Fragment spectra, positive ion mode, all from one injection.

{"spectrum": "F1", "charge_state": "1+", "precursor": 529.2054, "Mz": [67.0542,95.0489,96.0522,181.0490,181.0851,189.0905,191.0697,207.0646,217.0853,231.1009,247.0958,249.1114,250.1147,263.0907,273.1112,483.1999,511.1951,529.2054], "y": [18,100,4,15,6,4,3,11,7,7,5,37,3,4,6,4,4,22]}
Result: The ion is C28H33O10+. tR 4.4 min.
Peak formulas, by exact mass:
  67.0542 C5H7+
  95.0489 C6H7O+
  181.0490 C9H9O4+
  181.0851 C10H13O3+
  207.0646 C11H11O4+
  217.0853 C13H13O3+
  231.1009 C14H15O3+
  247.0958 C14H15O4+
  249.1114 C14H17O4+
  263.0907 C14H15O5+
  273.1112 C16H17O4+
  483.1999 C27H31O8+ loss of CH2O2
  529.2054 C28H33O10+ (precursor)

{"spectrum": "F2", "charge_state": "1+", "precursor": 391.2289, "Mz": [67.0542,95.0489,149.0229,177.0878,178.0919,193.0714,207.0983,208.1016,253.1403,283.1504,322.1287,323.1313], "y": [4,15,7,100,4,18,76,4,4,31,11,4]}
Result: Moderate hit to Hexa(methoxymethyl)melamine, COCN(COC)c1nc(N(COC)COC)nc(N(COC)COC)n1; C15H30N6O6 as [M+H]+. The formula is firmer than the structure. tR 4.4 min.
Peak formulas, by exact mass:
  177.0878 C7H9N6+
  207.0983 C8H11N6O+

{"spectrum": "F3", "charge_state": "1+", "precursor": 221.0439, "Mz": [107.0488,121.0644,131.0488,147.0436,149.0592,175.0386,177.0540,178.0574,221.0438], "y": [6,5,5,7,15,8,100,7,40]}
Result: The ion is C11H9O5+. tR 4.4 min.
Peak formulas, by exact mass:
  107.0488 C7H7O+
  121.0644 C8H9O+ loss of C3O4
  131.0488 C9H7O+ loss of C2H2O4
  147.0436 C9H7O2+ loss of C2H2O3
  149.0592 C9H9O2+ loss of C2O3
  175.0386 C10H7O3+ loss of CH2O2
  177.0540 C10H9O3+ loss of CO2
  221.0438 C11H9O5+ (precursor)

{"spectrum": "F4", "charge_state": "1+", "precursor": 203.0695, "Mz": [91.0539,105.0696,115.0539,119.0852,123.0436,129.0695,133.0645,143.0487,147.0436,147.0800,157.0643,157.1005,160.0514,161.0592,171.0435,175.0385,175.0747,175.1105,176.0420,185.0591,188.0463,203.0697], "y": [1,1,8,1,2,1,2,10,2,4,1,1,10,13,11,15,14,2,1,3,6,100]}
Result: The ion is C12H11O3+. tR 4.4 min.
Possible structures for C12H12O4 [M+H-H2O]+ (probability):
  Feruperic acid, COc1cc(C=CC=CC(=O)O)ccc1O 0.09
  Niveoglaucin A, COc1c(O)cccc1C=CC=CC(=O)O 0.05
  something else 0.86
Peak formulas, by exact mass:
  91.0539 C7H7+
  105.0696 C8H9+ loss of C4H2O3
  115.0539 C9H7+ loss of C3H4O3
  119.0852 C9H11+ loss of C3O3
  123.0436 C7H7O2+ loss of C5H4O
  129.0695 C10H9+ loss of C2H2O3
  133.0645 C9H9O+ loss of C3H2O2
  143.0487 C10H7O+ loss of C2H4O2
  147.0436 C9H7O2+ loss of C3H4O
  147.0800 C10H11O+ loss of C2O2
  157.0643 C11H9O+ loss of CH2O2
  160.0514 C10H8O2+•
  161.0592 C10H9O2+ loss of C2H2O
  171.0435 C11H7O2+ loss of CH4O
  175.0385 C10H7O3+ loss of C2H4
  175.0747 C11H11O2+ loss of CO
  185.0591 C12H9O2+ loss of H2O
  188.0463 C11H8O3+•
  203.0697 C12H11O3+ (precursor)

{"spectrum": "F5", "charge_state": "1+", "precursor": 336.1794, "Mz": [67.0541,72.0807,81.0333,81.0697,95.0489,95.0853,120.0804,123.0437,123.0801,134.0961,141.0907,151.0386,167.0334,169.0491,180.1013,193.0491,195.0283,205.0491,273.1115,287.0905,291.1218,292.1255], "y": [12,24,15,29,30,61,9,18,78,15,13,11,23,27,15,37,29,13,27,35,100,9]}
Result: The ion is C18H26NO5+. tR 4.4 min.
Peak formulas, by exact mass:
  67.0541 C5H7+
  81.0333 C5H5O+
  81.0697 C6H9+
  95.0489 C6H7O+
  95.0853 C7H11+
  123.0437 C7H7O2+
  123.0801 C8H11O+
  141.0907 C8H13O2+
  151.0386 C8H7O3+
  167.0334 C8H7O4+
  169.0491 C8H9O4+
  180.1013 C10H14NO2+
  193.0491 C10H9O4+
  195.0283 C9H7O5+
  205.0491 C11H9O4+
  273.1115 C16H17O4+ loss of C2H9NO
  291.1218 C16H19O5+ loss of C2H7N

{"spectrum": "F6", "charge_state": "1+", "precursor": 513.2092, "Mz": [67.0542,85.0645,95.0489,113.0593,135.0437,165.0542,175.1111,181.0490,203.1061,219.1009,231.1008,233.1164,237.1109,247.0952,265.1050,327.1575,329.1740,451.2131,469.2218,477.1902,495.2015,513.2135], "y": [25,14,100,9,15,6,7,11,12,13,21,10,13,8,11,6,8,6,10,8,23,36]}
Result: Level 4: C28H33O9+. tR 4.4 min.
Peak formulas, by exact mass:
  67.0542 C5H7+
  85.0645 C5H9O+
  95.0489 C6H7O+
  113.0593 C6H9O2+
  135.0437 C8H7O2+
  165.0542 C9H9O3+
  175.1111 C12H15O+
  181.0490 C9H9O4+
  203.1061 C13H15O2+
  219.1009 C13H15O3+
  231.1008 C14H15O3+
  233.1164 C14H17O3+
  237.1109 C13H17O4+
  247.0952 C14H15O4+
  327.1575 C20H23O4+
  329.1740 C20H25O4+
  469.2218 C27H33O7+ loss of CO2
  477.1902 C28H29O7+ loss of 2 H2O
  495.2015 C28H31O8+ loss of H2O
  513.2135 C28H33O9+ (precursor)

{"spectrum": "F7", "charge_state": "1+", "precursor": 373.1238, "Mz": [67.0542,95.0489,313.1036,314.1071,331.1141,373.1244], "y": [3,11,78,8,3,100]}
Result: Ion C18H22NaO7+, likely [M+Na]+ of C18H22O7; structure open. tR 4.5 min.
Possible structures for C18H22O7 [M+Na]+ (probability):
  Alterchromanone A, CC(=O)OC(C)CCCC1CC(=O)c2c(CC(=O)O)cc(O)cc2O1 0.09
  CC(=O)OC1CCCC(C)OC(=O)Cc2cc(O)cc(O)c2C(=O)C1 (in silico) 0.04
  something else 0.87
Peak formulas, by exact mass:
  67.0542 C5H7+
  95.0489 C6H7O+
  313.1036 C16H18NaO5+ loss of C2H4O2
  373.1244 C18H22NaO7+ (precursor)

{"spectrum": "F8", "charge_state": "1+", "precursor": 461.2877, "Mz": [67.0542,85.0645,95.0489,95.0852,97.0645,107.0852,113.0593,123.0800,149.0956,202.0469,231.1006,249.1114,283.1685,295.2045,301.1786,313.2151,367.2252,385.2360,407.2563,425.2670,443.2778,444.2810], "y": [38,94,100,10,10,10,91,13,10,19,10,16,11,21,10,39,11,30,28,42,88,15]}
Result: The ion is C27H41O6+. tR 4.5 min.
Peak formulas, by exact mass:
  67.0542 C5H7+
  85.0645 C5H9O+
  95.0489 C6H7O+
  95.0852 C7H11+
  97.0645 C6H9O+
  107.0852 C8H11+
  113.0593 C6H9O2+
  123.0800 C8H11O+
  149.0956 C10H13O+
  202.0469 C8H10O6+•
  231.1006 C14H15O3+
  249.1114 C14H17O4+
  283.1685 C19H23O2+
  295.2045 C21H27O+
  301.1786 C19H25O3+
  313.2151 C21H29O2+
  367.2252 C24H31O3+ loss of C3H10O3
  385.2360 C24H33O4+ loss of C3H8O2
  407.2563 C27H35O3+ loss of 3 H2O
  425.2670 C27H37O4+ loss of 2 H2O
  443.2778 C27H39O5+ loss of H2O

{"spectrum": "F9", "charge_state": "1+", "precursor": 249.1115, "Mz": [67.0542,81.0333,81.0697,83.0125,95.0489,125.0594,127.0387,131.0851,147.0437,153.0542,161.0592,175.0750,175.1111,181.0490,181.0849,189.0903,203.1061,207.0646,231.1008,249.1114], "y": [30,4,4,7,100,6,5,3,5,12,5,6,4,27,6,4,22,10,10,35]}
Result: The ion is C14H17O4+. tR 4.5 min.
Peak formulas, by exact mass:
  67.0542 C5H7+
  81.0697 C6H9+
  83.0125 C4H3O2+
  95.0489 C6H7O+
  125.0594 C7H9O2+
  127.0387 C6H7O3+
  147.0437 C9H7O2+
  153.0542 C8H9O3+ loss of C6H8O
  161.0592 C10H9O2+ loss of C4H8O2
  175.0750 C11H11O2+ loss of C3H6O2
  181.0490 C9H9O4+ loss of C5H8
  181.0849 C10H13O3+ loss of C4H4O
  203.1061 C13H15O2+ loss of CH2O2
  207.0646 C11H11O4+ loss of C3H6
  231.1008 C14H15O3+ loss of H2O
  249.1114 C14H17O4+ (precursor)

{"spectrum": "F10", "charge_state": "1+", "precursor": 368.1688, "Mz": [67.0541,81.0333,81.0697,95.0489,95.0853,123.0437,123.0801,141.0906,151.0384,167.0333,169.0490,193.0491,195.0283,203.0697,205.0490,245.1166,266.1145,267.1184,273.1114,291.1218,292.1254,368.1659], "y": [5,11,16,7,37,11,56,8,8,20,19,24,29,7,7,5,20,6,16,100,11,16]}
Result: Ion C18H26NO7+, likely [M+NH4]+ of C18H22O7; structure open. tR 4.5 min.
Possible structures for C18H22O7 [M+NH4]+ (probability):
  CC(=O)OC1CCCC(C)OC(=O)Cc2cc(O)cc(O)c2C(=O)C1 (in silico) 0.15
  Alterchromanone A, CC(=O)OC(C)CCCC1CC(=O)c2c(CC(=O)O)cc(O)cc2O1 0.06
  something else 0.79
Peak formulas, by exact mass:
  67.0541 C5H7+
  81.0333 C5H5O+
  81.0697 C6H9+
  95.0489 C6H7O+
  95.0853 C7H11+
  123.0437 C7H7O2+
  123.0801 C8H11O+
  141.0906 C8H13O2+
  151.0384 C8H7O3+
  167.0333 C8H7O4+
  169.0490 C8H9O4+
  193.0491 C10H9O4+
  195.0283 C9H7O5+
  203.0697 C12H11O3+
  205.0490 C11H9O4+
  245.1166 C15H17O3+
  266.1145 C14H18O5+•
  273.1114 C16H17O4+ loss of C2H9NO3
  291.1218 C16H19O5+ loss of C2H7NO2
  368.1659 C18H26NO7+ (precursor)

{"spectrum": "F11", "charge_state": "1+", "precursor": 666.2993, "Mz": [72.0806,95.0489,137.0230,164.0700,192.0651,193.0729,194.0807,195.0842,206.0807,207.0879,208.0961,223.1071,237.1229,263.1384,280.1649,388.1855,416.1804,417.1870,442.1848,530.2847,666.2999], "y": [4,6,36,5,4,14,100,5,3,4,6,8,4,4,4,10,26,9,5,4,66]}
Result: Not annotated. tR 4.5 min.

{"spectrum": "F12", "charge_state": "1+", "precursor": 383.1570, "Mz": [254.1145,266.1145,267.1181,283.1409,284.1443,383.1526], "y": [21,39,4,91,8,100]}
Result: No annotation. tR 4.5 min.

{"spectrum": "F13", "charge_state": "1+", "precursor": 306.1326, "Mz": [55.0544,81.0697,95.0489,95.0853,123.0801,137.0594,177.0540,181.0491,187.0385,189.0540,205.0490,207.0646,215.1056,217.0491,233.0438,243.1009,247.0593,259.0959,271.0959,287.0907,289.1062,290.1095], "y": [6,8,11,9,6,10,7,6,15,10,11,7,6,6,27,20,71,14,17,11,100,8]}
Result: Ion C16H20NO5+, likely [M+NH4]+ of C16H16O5; structure open. tR 4.5 min.
Peak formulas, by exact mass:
  55.0544 C4H7+
  81.0697 C6H9+
  95.0489 C6H7O+
  95.0853 C7H11+
  123.0801 C8H11O+
  137.0594 C8H9O2+
  177.0540 C10H9O3+
  181.0491 C9H9O4+
  187.0385 C11H7O3+
  189.0540 C11H9O3+
  205.0490 C11H9O4+
  207.0646 C11H11O4+ loss of C5H9NO
  215.1056 C14H15O2+ loss of C2H5NO3
  217.0491 C12H9O4+ loss of C4H11NO
  233.0438 C12H9O5+ loss of C4H11N
  243.1009 C15H15O3+ loss of CH5NO2
  247.0593 C13H11O5+ loss of C3H9N
  259.0959 C15H15O4+ loss of CH5NO
  271.0959 C16H15O4+ loss of H2O + NH3
  289.1062 C16H17O5+ loss of NH3

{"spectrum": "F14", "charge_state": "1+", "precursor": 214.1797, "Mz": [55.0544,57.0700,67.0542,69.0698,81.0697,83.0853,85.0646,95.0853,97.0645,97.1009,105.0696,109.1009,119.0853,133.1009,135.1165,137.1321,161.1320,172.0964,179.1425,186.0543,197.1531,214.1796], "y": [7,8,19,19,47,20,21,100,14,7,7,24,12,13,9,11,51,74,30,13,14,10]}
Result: The ion is C12H24NO2+. tR 4.5 min.
Peak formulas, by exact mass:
  55.0544 C4H7+
  57.0700 C4H9+
  67.0542 C5H7+
  69.0698 C5H9+
  81.0697 C6H9+
  83.0853 C6H11+
  85.0646 C5H9O+
  95.0853 C7H11+
  97.0645 C6H9O+
  97.1009 C7H13+
  105.0696 C8H9+
  109.1009 C8H13+
  119.0853 C9H11+ loss of C3H13NO2
  133.1009 C10H13+ loss of C2H11NO2
  135.1165 C10H15+ loss of C2H9NO2
  137.1321 C10H17+ loss of C2H7NO2
  161.1320 C12H17+ loss of 2 H2O + NH3
  179.1425 C12H19O+ loss of H2O + NH3
  197.1531 C12H21O2+ loss of NH3
  214.1796 C12H24NO2+ (precursor)

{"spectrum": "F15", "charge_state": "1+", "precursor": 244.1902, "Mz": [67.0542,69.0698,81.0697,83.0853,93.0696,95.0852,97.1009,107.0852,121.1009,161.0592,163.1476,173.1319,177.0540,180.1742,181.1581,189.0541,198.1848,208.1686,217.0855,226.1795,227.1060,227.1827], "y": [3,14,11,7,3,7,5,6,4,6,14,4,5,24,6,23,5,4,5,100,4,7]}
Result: Ion C13H26NO3+, likely [M+H]+ of C13H25NO3; structure open. tR 4.6 min.
Possible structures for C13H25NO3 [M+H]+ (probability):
  13-amino-13-oxotridecanoic acid, NC(=O)CCCCCCCCCCCC(=O)O (in silico) 0.21
  something else 0.79
Peak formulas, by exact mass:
  69.0698 C5H9+
  81.0697 C6H9+
  83.0853 C6H11+
  95.0852 C7H11+
  97.1009 C7H13+
  107.0852 C8H11+
  121.1009 C9H13+
  163.1476 C12H19+ loss of CH7NO3
  180.1742 C12H22N+ loss of CH2O2 + H2O
  181.1581 C12H21O+ loss of CH5NO2
  198.1848 C12H24NO+ loss of CH2O2
  226.1795 C13H24NO2+ loss of H2O

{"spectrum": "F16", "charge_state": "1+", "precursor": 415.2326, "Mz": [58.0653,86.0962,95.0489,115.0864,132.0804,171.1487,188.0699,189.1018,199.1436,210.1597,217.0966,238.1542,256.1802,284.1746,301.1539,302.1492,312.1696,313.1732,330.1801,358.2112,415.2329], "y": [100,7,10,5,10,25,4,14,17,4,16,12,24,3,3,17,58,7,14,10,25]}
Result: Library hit: Tentoxin; C22H30N4O4; [M+H]+; N1CC(=O)N(C)C(C)C(=O)NC(CC(C)C)C(=O)N(C)C(=Cc2ccccc2)C1=O. Isomers are not excluded. tR 4.6 min.
Peak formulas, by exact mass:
  58.0653 C3H8N+
  86.0962 C5H12N+
  115.0864 C5H11N2O+
  132.0804 C9H10N+
  171.1487 C9H19N2O+
  188.0699 C11H10NO2+
  189.1018 C11H13N2O+
  199.1436 C10H19N2O2+
  210.1597 C11H20N3O+
  217.0966 C12H13N2O2+
  238.1542 C12H20N3O2+
  256.1802 C16H22N3+
  284.1746 C17H22N3O+
  301.1539 C17H21N2O3+
  302.1492 C16H20N3O3+
  312.1696 C18H22N3O2+
  330.1801 C18H24N3O3+ loss of C4H7NO
  358.2112 C20H28N3O3+ loss of C2H3NO
  415.2329 C22H31N4O4+ (precursor)

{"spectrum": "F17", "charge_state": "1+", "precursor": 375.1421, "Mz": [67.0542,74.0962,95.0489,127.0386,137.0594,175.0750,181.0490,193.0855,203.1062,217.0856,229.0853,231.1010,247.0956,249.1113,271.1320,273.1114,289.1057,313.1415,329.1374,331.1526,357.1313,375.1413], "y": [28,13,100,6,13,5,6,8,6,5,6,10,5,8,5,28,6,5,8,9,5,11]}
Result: The ion is C20H23O7+. tR 4.6 min.
Peak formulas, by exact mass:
  67.0542 C5H7+
  95.0489 C6H7O+
  127.0386 C6H7O3+
  137.0594 C8H9O2+
  175.0750 C11H11O2+
  181.0490 C9H9O4+
  193.0855 C11H13O3+
  203.1062 C13H15O2+
  217.0856 C13H13O3+
  229.0853 C14H13O3+
  231.1010 C14H15O3+
  247.0956 C14H15O4+
  249.1113 C14H17O4+
  271.1320 C17H19O3+
  273.1114 C16H17O4+
  289.1057 C16H17O5+ loss of C4H6O2
  313.1415 C19H21O4+ loss of CH2O3
  329.1374 C19H21O5+ loss of CH2O2
  331.1526 C19H23O5+ loss of CO2
  357.1313 C20H21O6+ loss of H2O
  375.1413 C20H23O7+ (precursor)

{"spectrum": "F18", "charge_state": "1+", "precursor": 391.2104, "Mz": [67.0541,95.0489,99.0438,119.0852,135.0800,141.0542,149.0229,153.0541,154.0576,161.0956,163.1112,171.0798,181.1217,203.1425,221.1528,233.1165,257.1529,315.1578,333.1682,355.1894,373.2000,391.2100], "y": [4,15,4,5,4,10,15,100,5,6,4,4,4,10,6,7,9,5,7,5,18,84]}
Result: The ion is C22H31O6+. tR 4.7 min.
Peak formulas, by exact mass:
  95.0489 C6H7O+
  119.0852 C9H11+
  135.0800 C9H11O+
  141.0542 C7H9O3+
  149.0229 C8H5O3+
  153.0541 C8H9O3+
  161.0956 C11H13O+
  163.1112 C11H15O+
  203.1425 C14H19O+
  221.1528 C14H21O2+
  233.1165 C14H17O3+
  257.1529 C17H21O2+
  315.1578 C19H23O4+ loss of C3H8O2
  333.1682 C19H25O5+ loss of C3H6O
  355.1894 C22H27O4+ loss of 2 H2O
  373.2000 C22H29O5+ loss of H2O
  391.2100 C22H31O6+ (precursor)

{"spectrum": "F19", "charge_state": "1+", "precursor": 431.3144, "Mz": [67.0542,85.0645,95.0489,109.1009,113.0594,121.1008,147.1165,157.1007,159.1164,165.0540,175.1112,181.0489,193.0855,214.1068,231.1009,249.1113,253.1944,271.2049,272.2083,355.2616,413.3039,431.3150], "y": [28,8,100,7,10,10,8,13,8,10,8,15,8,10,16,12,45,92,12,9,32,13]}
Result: The ion is C27H43O4+. tR 4.7 min.
Peak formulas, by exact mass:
  67.0542 C5H7+
  85.0645 C5H9O+
  95.0489 C6H7O+
  109.1009 C8H13+
  113.0594 C6H9O2+
  121.1008 C9H13+
  147.1165 C11H15+
  157.1007 C12H13+
  159.1164 C12H15+
  165.0540 C9H9O3+
  175.1112 C12H15O+
  181.0489 C9H9O4+
  193.0855 C11H13O3+
  231.1009 C14H15O3+
  249.1113 C14H17O4+
  253.1944 C19H25+
  271.2049 C19H27O+
  355.2616 C24H35O2+ loss of C3H8O2
  413.3039 C27H41O3+ loss of H2O
  431.3150 C27H43O4+ (precursor)

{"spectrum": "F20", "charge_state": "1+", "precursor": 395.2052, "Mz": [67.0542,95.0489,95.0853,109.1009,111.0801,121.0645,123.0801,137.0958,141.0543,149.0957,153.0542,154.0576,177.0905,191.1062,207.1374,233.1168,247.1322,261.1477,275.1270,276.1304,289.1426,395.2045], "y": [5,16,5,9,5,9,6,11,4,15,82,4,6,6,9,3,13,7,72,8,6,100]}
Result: Ion C21H31O7+, likely [M+H]+ of C21H30O7; structure open. tR 4.7 min.
Possible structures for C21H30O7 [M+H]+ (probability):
  Emerone C, Cc1oc(=O)c2c(c1C)OC1(C)C(C2)C(C)C(C)(O)OC1C(O)C(=O)C(C)C 0.38
  something else 0.62
Peak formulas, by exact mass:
  67.0542 C5H7+
  95.0489 C6H7O+
  95.0853 C7H11+
  109.1009 C8H13+
  111.0801 C7H11O+
  121.0645 C8H9O+
  123.0801 C8H11O+
  137.0958 C9H13O+
  141.0543 C7H9O3+
  149.0957 C10H13O+
  153.0542 C8H9O3+
  177.0905 C11H13O2+
  191.1062 C12H15O2+
  207.1374 C13H19O2+
  247.1322 C15H19O3+
  261.1477 C16H21O3+
  275.1270 C16H19O4+
  289.1426 C17H21O4+
  395.2045 C21H31O7+ (precursor)

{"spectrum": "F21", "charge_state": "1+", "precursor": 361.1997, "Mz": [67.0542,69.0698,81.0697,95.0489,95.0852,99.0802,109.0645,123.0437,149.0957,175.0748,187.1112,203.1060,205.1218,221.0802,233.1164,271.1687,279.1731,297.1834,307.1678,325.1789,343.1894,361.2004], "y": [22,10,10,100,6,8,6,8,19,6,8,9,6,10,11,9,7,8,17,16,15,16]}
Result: The ion is C21H29O5+. tR 4.7 min.
Peak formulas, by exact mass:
  67.0542 C5H7+
  69.0698 C5H9+
  81.0697 C6H9+
  95.0489 C6H7O+
  95.0852 C7H11+
  99.0802 C6H11O+
  109.0645 C7H9O+
  123.0437 C7H7O2+
  149.0957 C10H13O+
  175.0748 C11H11O2+
  187.1112 C13H15O+
  203.1060 C13H15O2+
  205.1218 C13H17O2+
  221.0802 C12H13O4+
  233.1164 C14H17O3+
  271.1687 C18H23O2+ loss of C3H6O3
  279.1731 C20H23O+ loss of CH6O4
  297.1834 C20H25O2+ loss of CH2O2 + H2O
  307.1678 C21H23O2+ loss of 3 H2O
  325.1789 C21H25O3+ loss of 2 H2O
  343.1894 C21H27O4+ loss of H2O
  361.2004 C21H29O5+ (precursor)

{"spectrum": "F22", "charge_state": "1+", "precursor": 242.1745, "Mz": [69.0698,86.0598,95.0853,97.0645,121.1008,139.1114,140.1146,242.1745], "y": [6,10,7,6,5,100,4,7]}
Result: The ion is C13H24NO3+. tR 4.7 min.
Peak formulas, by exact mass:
  69.0698 C5H9+
  86.0598 C4H8NO+
  95.0853 C7H11+
  97.0645 C6H9O+
  121.1008 C9H13+
  139.1114 C9H15O+
  242.1745 C13H24NO3+ (precursor)

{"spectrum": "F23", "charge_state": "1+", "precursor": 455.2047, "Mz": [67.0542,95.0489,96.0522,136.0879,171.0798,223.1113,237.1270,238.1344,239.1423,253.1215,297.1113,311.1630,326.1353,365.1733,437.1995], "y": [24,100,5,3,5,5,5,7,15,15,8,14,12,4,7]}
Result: Tentative composition C26H31O7+. tR 4.7 min.
Peak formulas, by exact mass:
  67.0542 C5H7+
  95.0489 C6H7O+
  171.0798 C12H11O+
  223.1113 C16H15O+
  237.1270 C17H17O+
  239.1423 C17H19O+
  253.1215 C17H17O2+
  297.1113 C18H17O4+
  311.1630 C20H23O3+
  326.1353 C16H22O7+•
  365.1733 C23H25O4+ loss of C3H6O3

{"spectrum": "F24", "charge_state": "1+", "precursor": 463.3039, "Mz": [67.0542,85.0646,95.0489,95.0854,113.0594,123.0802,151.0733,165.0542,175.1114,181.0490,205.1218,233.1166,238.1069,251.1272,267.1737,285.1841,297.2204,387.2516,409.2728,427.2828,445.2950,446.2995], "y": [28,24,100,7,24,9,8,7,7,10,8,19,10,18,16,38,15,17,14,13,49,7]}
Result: The ion is C27H43O6+. tR 4.7 min.
Peak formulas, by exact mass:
  67.0542 C5H7+
  85.0646 C5H9O+
  95.0489 C6H7O+
  95.0854 C7H11+
  113.0594 C6H9O2+
  123.0802 C8H11O+
  165.0542 C9H9O3+
  175.1114 C12H15O+
  181.0490 C9H9O4+
  205.1218 C13H17O2+
  233.1166 C14H17O3+
  251.1272 C14H19O4+
  285.1841 C19H25O2+
  297.2204 C21H29O+
  387.2516 C24H35O4+ loss of C3H8O2
  409.2728 C27H37O3+ loss of 3 H2O
  427.2828 C27H39O4+ loss of 2 H2O
  445.2950 C27H41O5+ loss of H2O

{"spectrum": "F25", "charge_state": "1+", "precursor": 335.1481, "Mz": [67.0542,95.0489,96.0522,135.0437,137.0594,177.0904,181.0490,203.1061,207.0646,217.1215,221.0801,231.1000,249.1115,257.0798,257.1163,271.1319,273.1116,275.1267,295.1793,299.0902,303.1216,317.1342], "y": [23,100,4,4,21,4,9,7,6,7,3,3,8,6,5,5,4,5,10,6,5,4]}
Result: The ion is C18H23O6+. tR 4.7 min.
Peak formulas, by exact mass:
  67.0542 C5H7+
  95.0489 C6H7O+
  135.0437 C8H7O2+
  137.0594 C8H9O2+
  181.0490 C9H9O4+
  203.1061 C13H15O2+
  207.0646 C11H11O4+
  217.1215 C14H17O2+
  249.1115 C14H17O4+ loss of C4H6O2
  257.0798 C15H13O4+ loss of C3H10O2
  257.1163 C16H17O3+ loss of C2H6O3
  271.1319 C17H19O3+ loss of CH2O2 + H2O
  273.1116 C16H17O4+ loss of C2H6O2
  275.1267 C16H19O4+ loss of C2H4O2
  303.1216 C17H19O5+ loss of CH4O

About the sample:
Source given for the study: Alternaria
MS platform: Q Exactive
Study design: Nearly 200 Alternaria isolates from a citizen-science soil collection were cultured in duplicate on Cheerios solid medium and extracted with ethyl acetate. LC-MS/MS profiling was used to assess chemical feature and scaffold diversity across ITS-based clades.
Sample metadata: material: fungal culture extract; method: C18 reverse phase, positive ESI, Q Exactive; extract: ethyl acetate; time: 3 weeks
Data set: Chemical and Genetic Fungal Diversity
